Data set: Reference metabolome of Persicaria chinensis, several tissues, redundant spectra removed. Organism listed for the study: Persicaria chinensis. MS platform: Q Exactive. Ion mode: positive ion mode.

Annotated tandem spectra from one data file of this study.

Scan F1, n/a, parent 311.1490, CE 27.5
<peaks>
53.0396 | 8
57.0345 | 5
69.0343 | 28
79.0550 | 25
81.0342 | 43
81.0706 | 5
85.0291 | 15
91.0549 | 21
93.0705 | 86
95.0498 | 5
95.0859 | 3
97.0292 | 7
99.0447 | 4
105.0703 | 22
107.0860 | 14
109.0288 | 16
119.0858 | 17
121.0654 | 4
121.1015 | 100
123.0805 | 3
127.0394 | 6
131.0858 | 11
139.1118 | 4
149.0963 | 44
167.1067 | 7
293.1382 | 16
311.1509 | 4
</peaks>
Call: Ion formula C16H23O6+; adduct and structure open.
Fragment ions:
- m/z 53.0396 C4H5+
- m/z 57.0345 C3H5O+
- m/z 69.0343 C4H5O+
- m/z 79.0550 C6H7+
- m/z 81.0342 C5H5O+
- m/z 81.0706 C6H9+
- m/z 85.0291 C4H5O2+
- m/z 91.0549 C7H7+
- m/z 93.0705 C7H9+
- m/z 95.0498 C6H7O+
- m/z 97.0292 C5H5O2+
- m/z 99.0447 C5H7O2+
- m/z 105.0703 C8H9+
- m/z 107.0860 C8H11+
- m/z 109.0288 C6H5O2+
- m/z 119.0858 C9H11+
- m/z 121.1015 C9H13+
- m/z 127.0394 C6H7O3+
- m/z 131.0858 C10H11+
- m/z 149.0963 C10H13O+
- m/z 167.1067 C10H15O2+
- m/z 293.1382 C16H21O5+
- m/z 311.1509 C16H23O6+ precursor

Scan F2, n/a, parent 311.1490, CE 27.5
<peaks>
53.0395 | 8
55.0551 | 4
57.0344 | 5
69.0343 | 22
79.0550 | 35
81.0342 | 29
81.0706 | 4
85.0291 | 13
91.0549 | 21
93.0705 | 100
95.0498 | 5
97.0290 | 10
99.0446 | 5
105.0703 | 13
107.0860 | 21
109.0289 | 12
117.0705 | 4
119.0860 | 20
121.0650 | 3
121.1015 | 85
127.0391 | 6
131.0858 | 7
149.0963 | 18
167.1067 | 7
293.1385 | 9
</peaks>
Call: Ion formula C16H23O6+; adduct and structure open.
Fragment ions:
- m/z 53.0395 C4H5+
- m/z 57.0344 C3H5O+
- m/z 69.0343 C4H5O+
- m/z 79.0550 C6H7+
- m/z 81.0342 C5H5O+
- m/z 81.0706 C6H9+
- m/z 85.0291 C4H5O2+
- m/z 91.0549 C7H7+
- m/z 93.0705 C7H9+
- m/z 95.0498 C6H7O+
- m/z 97.0290 C5H5O2+
- m/z 99.0446 C5H7O2+
- m/z 105.0703 C8H9+
- m/z 107.0860 C8H11+
- m/z 109.0289 C6H5O2+
- m/z 119.0860 C9H11+
- m/z 121.1015 C9H13+
- m/z 127.0391 C6H7O3+
- m/z 131.0858 C10H11+
- m/z 149.0963 C10H13O+
- m/z 167.1067 C10H15O2+
- m/z 293.1385 C16H21O5+

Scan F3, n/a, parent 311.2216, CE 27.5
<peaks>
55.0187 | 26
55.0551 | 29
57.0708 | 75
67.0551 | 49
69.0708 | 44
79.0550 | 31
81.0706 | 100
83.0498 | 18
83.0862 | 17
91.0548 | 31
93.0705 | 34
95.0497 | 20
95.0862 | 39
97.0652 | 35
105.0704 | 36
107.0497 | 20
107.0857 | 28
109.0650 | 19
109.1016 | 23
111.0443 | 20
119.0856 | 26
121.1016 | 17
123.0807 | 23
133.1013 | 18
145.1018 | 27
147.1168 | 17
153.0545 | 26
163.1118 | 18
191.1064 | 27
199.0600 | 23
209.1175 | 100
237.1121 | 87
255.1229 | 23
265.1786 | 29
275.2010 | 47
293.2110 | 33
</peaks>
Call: Ion formula C18H31O4+; adduct and structure open.
Fragment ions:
- m/z 55.0187 C3H3O+
- m/z 55.0551 C4H7+
- m/z 57.0708 C4H9+
- m/z 67.0551 C5H7+
- m/z 69.0708 C5H9+
- m/z 79.0550 C6H7+
- m/z 81.0706 C6H9+
- m/z 83.0498 C5H7O+
- m/z 83.0862 C6H11+
- m/z 91.0548 C7H7+
- m/z 93.0705 C7H9+
- m/z 95.0497 C6H7O+
- m/z 95.0862 C7H11+
- m/z 97.0652 C6H9O+
- m/z 105.0704 C8H9+
- m/z 107.0497 C7H7O+
- m/z 107.0857 C8H11+
- m/z 109.0650 C7H9O+
- m/z 109.1016 C8H13+
- m/z 111.0443 C6H7O2+
- m/z 119.0856 C9H11+
- m/z 121.1016 C9H13+
- m/z 123.0807 C8H11O+
- m/z 133.1013 C10H13+
- m/z 145.1018 C11H13+
- m/z 147.1168 C11H15+
- m/z 153.0545 C8H9O3+
- m/z 163.1118 C11H15O+
- m/z 209.1175 C12H17O3+
- m/z 275.2010 C18H27O2+
- m/z 293.2110 C18H29O3+

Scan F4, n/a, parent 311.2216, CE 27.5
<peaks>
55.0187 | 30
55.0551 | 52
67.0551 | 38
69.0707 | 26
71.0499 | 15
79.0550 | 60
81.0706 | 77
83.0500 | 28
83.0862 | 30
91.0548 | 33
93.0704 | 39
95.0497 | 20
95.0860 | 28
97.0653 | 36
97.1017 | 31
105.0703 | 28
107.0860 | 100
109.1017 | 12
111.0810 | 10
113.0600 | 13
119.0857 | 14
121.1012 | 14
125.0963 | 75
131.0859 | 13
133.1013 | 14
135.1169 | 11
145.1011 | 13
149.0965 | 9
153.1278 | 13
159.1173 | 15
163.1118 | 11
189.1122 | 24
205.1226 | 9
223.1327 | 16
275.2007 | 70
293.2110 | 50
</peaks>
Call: Ion formula C18H31O4+; adduct and structure open. Likely class: Fatty Acyls.
Fragment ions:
- m/z 55.0187 C3H3O+
- m/z 55.0551 C4H7+
- m/z 67.0551 C5H7+
- m/z 69.0707 C5H9+
- m/z 71.0499 C4H7O+
- m/z 79.0550 C6H7+
- m/z 81.0706 C6H9+
- m/z 83.0500 C5H7O+
- m/z 83.0862 C6H11+
- m/z 91.0548 C7H7+
- m/z 93.0704 C7H9+
- m/z 95.0497 C6H7O+
- m/z 95.0860 C7H11+
- m/z 97.0653 C6H9O+
- m/z 97.1017 C7H13+
- m/z 105.0703 C8H9+
- m/z 107.0860 C8H11+
- m/z 109.1017 C8H13+
- m/z 111.0810 C7H11O+
- m/z 113.0600 C6H9O2+
- m/z 119.0857 C9H11+
- m/z 121.1012 C9H13+
- m/z 125.0963 C8H13O+
- m/z 131.0859 C10H11+
- m/z 133.1013 C10H13+
- m/z 135.1169 C10H15+
- m/z 145.1011 C11H13+
- m/z 149.0965 C10H13O+
- m/z 153.1278 C10H17O+
- m/z 159.1173 C12H15+
- m/z 163.1118 C11H15O+
- m/z 189.1122 C9H17O4+
- m/z 223.1327 C13H19O3+
- m/z 275.2007 C18H27O2+
- m/z 293.2110 C18H29O3+

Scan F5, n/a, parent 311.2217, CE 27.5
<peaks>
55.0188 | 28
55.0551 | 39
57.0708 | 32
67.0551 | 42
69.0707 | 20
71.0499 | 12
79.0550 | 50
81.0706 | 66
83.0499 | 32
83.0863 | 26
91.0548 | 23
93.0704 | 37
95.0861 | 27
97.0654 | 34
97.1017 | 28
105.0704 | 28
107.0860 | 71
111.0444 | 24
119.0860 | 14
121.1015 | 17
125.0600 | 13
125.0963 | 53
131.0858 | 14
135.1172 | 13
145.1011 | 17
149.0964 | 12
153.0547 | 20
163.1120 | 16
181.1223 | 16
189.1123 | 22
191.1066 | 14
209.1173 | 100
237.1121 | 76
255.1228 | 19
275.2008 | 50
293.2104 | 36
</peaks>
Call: Ion formula C18H31O4+; adduct and structure open.
Fragment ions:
- m/z 55.0188 C3H3O+
- m/z 55.0551 C4H7+
- m/z 57.0708 C4H9+
- m/z 67.0551 C5H7+
- m/z 69.0707 C5H9+
- m/z 71.0499 C4H7O+
- m/z 79.0550 C6H7+
- m/z 81.0706 C6H9+
- m/z 83.0499 C5H7O+
- m/z 83.0863 C6H11+
- m/z 91.0548 C7H7+
- m/z 93.0704 C7H9+
- m/z 95.0861 C7H11+
- m/z 97.0654 C6H9O+
- m/z 97.1017 C7H13+
- m/z 105.0704 C8H9+
- m/z 107.0860 C8H11+
- m/z 111.0444 C6H7O2+
- m/z 119.0860 C9H11+
- m/z 121.1015 C9H13+
- m/z 125.0600 C7H9O2+
- m/z 125.0963 C8H13O+
- m/z 131.0858 C10H11+
- m/z 135.1172 C10H15+
- m/z 145.1011 C11H13+
- m/z 149.0964 C10H13O+
- m/z 153.0547 C8H9O3+
- m/z 163.1120 C11H15O+
- m/z 181.1223 C11H17O2+
- m/z 189.1123 C9H17O4+
- m/z 209.1173 C12H17O3+
- m/z 275.2008 C18H27O2+

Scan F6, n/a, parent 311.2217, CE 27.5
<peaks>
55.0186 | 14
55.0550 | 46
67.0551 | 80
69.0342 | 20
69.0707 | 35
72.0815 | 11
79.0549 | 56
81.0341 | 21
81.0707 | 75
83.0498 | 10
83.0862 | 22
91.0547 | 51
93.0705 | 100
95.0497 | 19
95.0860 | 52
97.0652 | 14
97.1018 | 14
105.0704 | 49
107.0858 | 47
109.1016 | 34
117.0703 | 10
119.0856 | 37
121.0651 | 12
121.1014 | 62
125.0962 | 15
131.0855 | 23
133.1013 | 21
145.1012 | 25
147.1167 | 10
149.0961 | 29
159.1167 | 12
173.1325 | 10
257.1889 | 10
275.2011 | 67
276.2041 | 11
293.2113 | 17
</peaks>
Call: Ion formula C18H31O4+; adduct and structure open.
Fragment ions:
- m/z 55.0186 C3H3O+
- m/z 55.0550 C4H7+
- m/z 67.0551 C5H7+
- m/z 69.0342 C4H5O+
- m/z 69.0707 C5H9+
- m/z 79.0549 C6H7+
- m/z 81.0341 C5H5O+
- m/z 81.0707 C6H9+
- m/z 83.0498 C5H7O+
- m/z 83.0862 C6H11+
- m/z 91.0547 C7H7+
- m/z 93.0705 C7H9+
- m/z 95.0497 C6H7O+
- m/z 95.0860 C7H11+
- m/z 97.0652 C6H9O+
- m/z 97.1018 C7H13+
- m/z 105.0704 C8H9+
- m/z 107.0858 C8H11+
- m/z 109.1016 C8H13+
- m/z 117.0703 C9H9+
- m/z 119.0856 C9H11+
- m/z 121.0651 C8H9O+
- m/z 121.1014 C9H13+
- m/z 125.0962 C8H13O+
- m/z 131.0855 C10H11+
- m/z 133.1013 C10H13+
- m/z 145.1012 C11H13+
- m/z 147.1167 C11H15+
- m/z 149.0961 C10H13O+
- m/z 159.1167 C12H15+
- m/z 275.2011 C18H27O2+
- m/z 293.2113 C18H29O3+

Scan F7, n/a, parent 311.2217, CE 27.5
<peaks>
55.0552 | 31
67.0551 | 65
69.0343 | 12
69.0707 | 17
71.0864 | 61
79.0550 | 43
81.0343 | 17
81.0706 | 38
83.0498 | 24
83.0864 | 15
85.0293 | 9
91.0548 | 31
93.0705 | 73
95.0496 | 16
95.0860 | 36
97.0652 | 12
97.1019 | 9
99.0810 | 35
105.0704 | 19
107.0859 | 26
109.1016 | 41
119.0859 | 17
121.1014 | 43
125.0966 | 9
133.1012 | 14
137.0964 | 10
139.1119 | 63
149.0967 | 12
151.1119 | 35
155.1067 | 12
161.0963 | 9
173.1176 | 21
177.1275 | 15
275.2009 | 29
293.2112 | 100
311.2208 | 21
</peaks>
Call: Ion formula C18H31O4+; adduct and structure open.
Fragment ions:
- m/z 55.0552 C4H7+
- m/z 67.0551 C5H7+
- m/z 69.0343 C4H5O+
- m/z 69.0707 C5H9+
- m/z 71.0864 C5H11+
- m/z 79.0550 C6H7+
- m/z 81.0343 C5H5O+
- m/z 81.0706 C6H9+
- m/z 83.0498 C5H7O+
- m/z 83.0864 C6H11+
- m/z 85.0293 C4H5O2+
- m/z 91.0548 C7H7+
- m/z 93.0705 C7H9+
- m/z 95.0496 C6H7O+
- m/z 95.0860 C7H11+
- m/z 97.0652 C6H9O+
- m/z 97.1019 C7H13+
- m/z 99.0810 C6H11O+
- m/z 105.0704 C8H9+
- m/z 107.0859 C8H11+
- m/z 109.1016 C8H13+
- m/z 119.0859 C9H11+
- m/z 121.1014 C9H13+
- m/z 125.0966 C8H13O+
- m/z 133.1012 C10H13+
- m/z 137.0964 C9H13O+
- m/z 139.1119 C9H15O+
- m/z 149.0967 C10H13O+
- m/z 151.1119 C10H15O+
- m/z 155.1067 C9H15O2+
- m/z 161.0963 C11H13O+
- m/z 173.1176 C9H17O3+
- m/z 177.1275 C12H17O+
- m/z 275.2009 C18H27O2+
- m/z 293.2112 C18H29O3+
- m/z 311.2208 C18H31O4+ precursor

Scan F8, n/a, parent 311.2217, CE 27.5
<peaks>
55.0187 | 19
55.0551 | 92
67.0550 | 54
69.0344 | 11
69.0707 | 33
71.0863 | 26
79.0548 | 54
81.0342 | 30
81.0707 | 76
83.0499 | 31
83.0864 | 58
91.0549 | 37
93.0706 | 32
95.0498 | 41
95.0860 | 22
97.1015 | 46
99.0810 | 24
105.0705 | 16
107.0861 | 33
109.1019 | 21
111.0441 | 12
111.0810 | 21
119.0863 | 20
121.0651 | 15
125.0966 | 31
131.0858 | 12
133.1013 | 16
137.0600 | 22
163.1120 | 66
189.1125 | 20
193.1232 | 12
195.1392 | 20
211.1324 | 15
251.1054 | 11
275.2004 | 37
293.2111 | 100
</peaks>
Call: Ion formula C18H31O4+; adduct and structure open.
Fragment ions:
- m/z 55.0187 C3H3O+
- m/z 55.0551 C4H7+
- m/z 67.0550 C5H7+
- m/z 69.0344 C4H5O+
- m/z 69.0707 C5H9+
- m/z 71.0863 C5H11+
- m/z 79.0548 C6H7+
- m/z 81.0342 C5H5O+
- m/z 81.0707 C6H9+
- m/z 83.0499 C5H7O+
- m/z 83.0864 C6H11+
- m/z 91.0549 C7H7+
- m/z 93.0706 C7H9+
- m/z 95.0498 C6H7O+
- m/z 95.0860 C7H11+
- m/z 97.1015 C7H13+
- m/z 99.0810 C6H11O+
- m/z 105.0705 C8H9+
- m/z 107.0861 C8H11+
- m/z 109.1019 C8H13+
- m/z 111.0441 C6H7O2+
- m/z 111.0810 C7H11O+
- m/z 119.0863 C9H11+
- m/z 121.0651 C8H9O+
- m/z 125.0966 C8H13O+
- m/z 131.0858 C10H11+
- m/z 133.1013 C10H13+
- m/z 137.0600 C8H9O2+
- m/z 163.1120 C11H15O+
- m/z 189.1125 C9H17O4+
- m/z 193.1232 C12H17O2+
- m/z 195.1392 C12H19O2+
- m/z 211.1324 C12H19O3+
- m/z 275.2004 C18H27O2+
- m/z 293.2111 C18H29O3+

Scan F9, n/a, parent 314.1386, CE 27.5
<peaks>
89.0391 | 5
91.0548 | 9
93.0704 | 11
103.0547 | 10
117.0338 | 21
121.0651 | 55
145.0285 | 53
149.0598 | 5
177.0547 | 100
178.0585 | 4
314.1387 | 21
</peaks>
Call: C18H19NO4, seen as [M+H]+. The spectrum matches feruloyltyramine, COc1cc(C=CC(=O)NCCc2ccc(O)cc2)ccc1O (MSI level 2). Class: Benzenoids / Phenols.
Fragment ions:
- m/z 89.0391 C7H5+
- m/z 91.0548 C7H7+ benzyl/tropylium
- m/z 93.0704 C7H9+
- m/z 103.0547 C8H7+
- m/z 117.0338 C8H5O+
- m/z 121.0651 C8H9O+ (piece *CCc1ccc(O)cc1)
- m/z 145.0285 C9H5O2+
- m/z 149.0598 C9H9O2+ (piece *C=Cc1ccc(O)c(OC)c1)
- m/z 177.0547 C10H9O3+ feruloyl acylium
- m/z 314.1387 C18H20NO4+ precursor

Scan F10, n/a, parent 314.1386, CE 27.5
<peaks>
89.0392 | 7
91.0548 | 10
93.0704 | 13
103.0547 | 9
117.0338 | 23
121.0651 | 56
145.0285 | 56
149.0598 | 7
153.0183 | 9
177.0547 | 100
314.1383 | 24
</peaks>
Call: [M+H]+, C18H19NO4, COc1cc(C=CC(=O)NCCc2ccc(O)cc2)ccc1O, feruloyltyramine [level 2] No standard was run, so an isomer is possible. Class: Benzenoids / Phenols.
Fragment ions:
- m/z 89.0392 C7H5+
- m/z 91.0548 C7H7+ benzyl/tropylium
- m/z 93.0704 C7H9+
- m/z 103.0547 C8H7+
- m/z 117.0338 C8H5O+
- m/z 121.0651 C8H9O+ (piece *CCc1ccc(O)cc1)
- m/z 145.0285 C9H5O2+
- m/z 149.0598 C9H9O2+ (piece *C=Cc1ccc(O)c(OC)c1)
- m/z 177.0547 C10H9O3+ feruloyl acylium
- m/z 314.1383 C18H20NO4+ precursor

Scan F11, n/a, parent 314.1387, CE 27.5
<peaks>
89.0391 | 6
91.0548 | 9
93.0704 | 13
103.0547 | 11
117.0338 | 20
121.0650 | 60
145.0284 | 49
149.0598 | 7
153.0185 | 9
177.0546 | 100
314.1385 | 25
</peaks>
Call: C18H19NO4, seen as [M+H]+. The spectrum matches feruloyltyramine, COc1cc(C=CC(=O)NCCc2ccc(O)cc2)ccc1O (MSI level 2). Belongs to Benzenoids > Phenols.
Fragment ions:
- m/z 89.0391 C7H5+
- m/z 91.0548 C7H7+ benzyl/tropylium
- m/z 93.0704 C7H9+
- m/z 103.0547 C8H7+
- m/z 117.0338 C8H5O+
- m/z 121.0650 C8H9O+ (piece *CCc1ccc(O)cc1)
- m/z 145.0284 C9H5O2+
- m/z 149.0598 C9H9O2+ (piece *C=Cc1ccc(O)c(OC)c1)
- m/z 177.0546 C10H9O3+ feruloyl acylium
- m/z 314.1385 C18H20NO4+ precursor

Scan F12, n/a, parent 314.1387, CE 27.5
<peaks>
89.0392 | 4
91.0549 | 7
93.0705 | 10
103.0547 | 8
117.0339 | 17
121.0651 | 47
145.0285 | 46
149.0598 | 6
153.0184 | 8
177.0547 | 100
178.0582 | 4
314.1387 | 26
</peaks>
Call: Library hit: feruloyltyramine; C18H19NO4; [M+H]+; COc1cc(C=CC(=O)NCCc2ccc(O)cc2)ccc1O. (Benzenoids / Phenols).
Fragment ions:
- m/z 89.0392 C7H5+
- m/z 91.0549 C7H7+ benzyl/tropylium
- m/z 93.0705 C7H9+
- m/z 103.0547 C8H7+
- m/z 117.0339 C8H5O+
- m/z 121.0651 C8H9O+ (piece *CCc1ccc(O)cc1)
- m/z 145.0285 C9H5O2+
- m/z 149.0598 C9H9O2+ (piece *C=Cc1ccc(O)c(OC)c1)
- m/z 177.0547 C10H9O3+ feruloyl acylium
- m/z 314.1387 C18H20NO4+ precursor
